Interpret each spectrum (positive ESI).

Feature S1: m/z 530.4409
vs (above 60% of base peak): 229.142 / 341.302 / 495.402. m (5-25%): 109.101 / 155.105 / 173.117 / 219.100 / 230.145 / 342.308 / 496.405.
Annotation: The ion is C30H60NO6+. Class: Glycerolipids. Retention 15.4 min.
Peak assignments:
- 109.101 = C8H13+
- 155.105 = C9H15O2+
- 219.100 = C13H15O3+
- 229.142 = C12H21O4+
- 341.302 = C21H41O3+
- 495.402 = C30H55O5+ loss of H2O + NH3

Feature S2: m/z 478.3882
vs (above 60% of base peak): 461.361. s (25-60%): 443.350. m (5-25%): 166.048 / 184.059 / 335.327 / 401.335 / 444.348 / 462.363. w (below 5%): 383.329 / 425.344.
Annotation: C29H52NO4+; most likely C29H48O4 as [M+NH4]+. No structure assigned. Retention 15.4 min.
Peak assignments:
- 166.048 = C8H8NO3+
- 184.059 = C8H10NO4+
- 383.329 = C27H43O+ loss of C2H9NO3
- 443.350 = C29H47O3+ loss of H2O + NH3
- 461.361 = C29H49O4+ loss of NH3

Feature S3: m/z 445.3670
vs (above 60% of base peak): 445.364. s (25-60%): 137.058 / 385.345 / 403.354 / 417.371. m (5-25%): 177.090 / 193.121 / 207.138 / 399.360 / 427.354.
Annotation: The ion is C29H49O3+. Class: Prenol lipids. Retention 15.5 min.
Peak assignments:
- 137.058 = C8H9O2+
- 177.090 = C11H13O2+
- 193.121 = C12H17O2+
- 207.138 = C13H19O2+
- 385.345 = C27H45O+ loss of C2H4O2
- 399.360 = C28H47O+ loss of CH2O2
- 403.354 = C27H47O2+ loss of C2H2O
- 417.371 = C28H49O2+ loss of CO
- 427.354 = C29H47O2+ loss of H2O
- 445.364 = C29H49O3+ precursor

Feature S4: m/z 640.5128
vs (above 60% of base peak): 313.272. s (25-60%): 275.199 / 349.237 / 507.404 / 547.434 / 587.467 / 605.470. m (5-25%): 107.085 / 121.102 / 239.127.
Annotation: The ion is C37H70NO7+. Retention 15.5 min.
Peak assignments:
- 107.085 = C8H11+
- 239.127 = C13H19O4+
- 275.199 = C18H27O2+
- 313.272 = C19H37O3+
- 349.237 = C24H31NO+•
- 507.404 = C34H53NO2+•
- 547.434 = C34H59O5+ loss of C3H11NO2

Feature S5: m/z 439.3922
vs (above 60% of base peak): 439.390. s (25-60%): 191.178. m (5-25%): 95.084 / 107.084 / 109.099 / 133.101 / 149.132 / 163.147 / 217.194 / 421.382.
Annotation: The ion is C31H51O+. Class: Prenol lipids. Retention 15.6 min.
Peak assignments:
- 95.084 = C7H11+
- 107.084 = C8H11+
- 133.101 = C10H13+
- 149.132 = C11H17+
- 163.147 = C12H19+
- 191.178 = C14H23+
- 217.194 = C16H25+
- 439.390 = C31H51O+ precursor

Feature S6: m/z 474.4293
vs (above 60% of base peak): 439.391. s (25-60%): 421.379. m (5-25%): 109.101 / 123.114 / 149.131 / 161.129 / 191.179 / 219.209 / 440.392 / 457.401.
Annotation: C31H56NO2+; most likely C31H52O2 as [M+NH4]+. No structure assigned. Retention 15.6 min.
Peak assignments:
- 109.101 = C8H13+
- 149.131 = C11H17+
- 191.179 = C14H23+
- 219.209 = C16H27+
- 421.379 = C31H49+ loss of 2 H2O + NH3
- 439.391 = C31H51O+ loss of H2O + NH3
- 457.401 = C31H53O2+ loss of NH3

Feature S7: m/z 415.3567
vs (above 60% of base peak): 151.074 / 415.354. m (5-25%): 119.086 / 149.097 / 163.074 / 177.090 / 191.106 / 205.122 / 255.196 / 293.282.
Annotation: The ion is C28H47O2+. Retention 15.7 min.
Peak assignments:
- 151.074 = C9H11O2+
- 163.074 = C10H11O2+
- 177.090 = C11H13O2+
- 191.106 = C12H15O2+
- 205.122 = C13H17O2+
- 293.282 = C20H37O+
- 415.354 = C28H47O2+ precursor
Structure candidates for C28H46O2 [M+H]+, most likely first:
- CC(C)=CCCC(C)CCCC(C)CCCC1(C)CCc2cc(O)c(C)c(C)c2O1, p=15%
- CC(C)=CCCC(C)CCCC(C)CCCC1(C)CCc2c(C)c(O)cc(C)c2O1, p=7%
- none of these, p=78%

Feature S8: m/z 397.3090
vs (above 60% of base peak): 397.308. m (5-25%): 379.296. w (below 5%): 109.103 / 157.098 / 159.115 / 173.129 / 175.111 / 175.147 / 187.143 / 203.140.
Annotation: The ion is C27H41O2+. Retention 15.9 min.
Peak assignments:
- 159.115 = C12H15+
- 175.111 = C12H15O+
- 175.147 = C13H19+
- 379.296 = C27H39O+ loss of H2O
- 397.308 = C27H41O2+ precursor

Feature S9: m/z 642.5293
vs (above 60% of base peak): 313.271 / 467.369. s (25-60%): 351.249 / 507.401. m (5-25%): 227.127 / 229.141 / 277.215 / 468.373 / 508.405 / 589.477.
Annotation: C37H72NO7+; most likely C37H68O7 as [M+NH4]+. No structure assigned. Retention 16.0 min.
Peak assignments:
- 227.127 = C12H19O4+
- 277.215 = C18H29O2+
- 313.271 = C19H37O3+
- 351.249 = C21H35O4+
- 467.369 = C28H51O5+
- 589.477 = C37H65O5+ loss of 2 H2O + NH3

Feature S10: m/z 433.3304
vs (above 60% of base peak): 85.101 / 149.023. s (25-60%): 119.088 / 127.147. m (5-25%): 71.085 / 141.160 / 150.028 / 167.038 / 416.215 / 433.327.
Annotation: The ion is C27H45O4+. Retention 16.1 min.
Peak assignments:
- 71.085 = C5H11+
- 85.101 = C6H13+
- 127.147 = C9H19+
- 149.023 = C8H5O3+
- 433.327 = C27H45O4+ precursor

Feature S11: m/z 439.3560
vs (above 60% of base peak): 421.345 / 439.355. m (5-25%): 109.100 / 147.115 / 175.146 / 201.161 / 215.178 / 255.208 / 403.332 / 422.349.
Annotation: The ion is C30H47O2+. Retention 16.1 min.
Peak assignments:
- 109.100 = C8H13+
- 175.146 = C13H19+
- 215.178 = C16H23+
- 255.208 = C19H27+
- 403.332 = C30H43+ loss of 2 H2O
- 421.345 = C30H45O+ loss of H2O
- 439.355 = C30H47O2+ precursor

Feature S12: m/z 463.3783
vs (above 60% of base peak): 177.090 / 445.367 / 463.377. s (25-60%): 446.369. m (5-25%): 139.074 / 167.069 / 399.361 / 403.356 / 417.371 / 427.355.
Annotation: The ion is C29H51O4+. Retention 16.2 min.
Peak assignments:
- 139.074 = C8H11O2+
- 167.069 = C9H11O3+
- 177.090 = C11H13O2+
- 399.361 = C28H47O+ loss of CH2O2 + H2O
- 403.356 = C27H47O2+ loss of C2H4O2
- 417.371 = C28H49O2+ loss of CH2O2
- 427.355 = C29H47O2+ loss of 2 H2O
- 445.367 = C29H49O3+ loss of H2O
- 463.377 = C29H51O4+ precursor

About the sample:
Sample origin: Euphorbia acanthothamnos
MS platform: maXis
Study design: Pooled ethyl acetate extracts of 43 Euphorbia species from a botanical garden greenhouse were profiled by LC-MS/MS to compare specialized metabolite diversity across species and subgeneric clades. The design is a species survey with one pooled extract per species.
This injection: extract: ethyl acetate then acetonitrile; setting: botanical garden greenhouse; method: LC-MS/MS reverse phase C18, ESI positive, qTOF maXis II; material: whole plant, pooled specimens
Dataset: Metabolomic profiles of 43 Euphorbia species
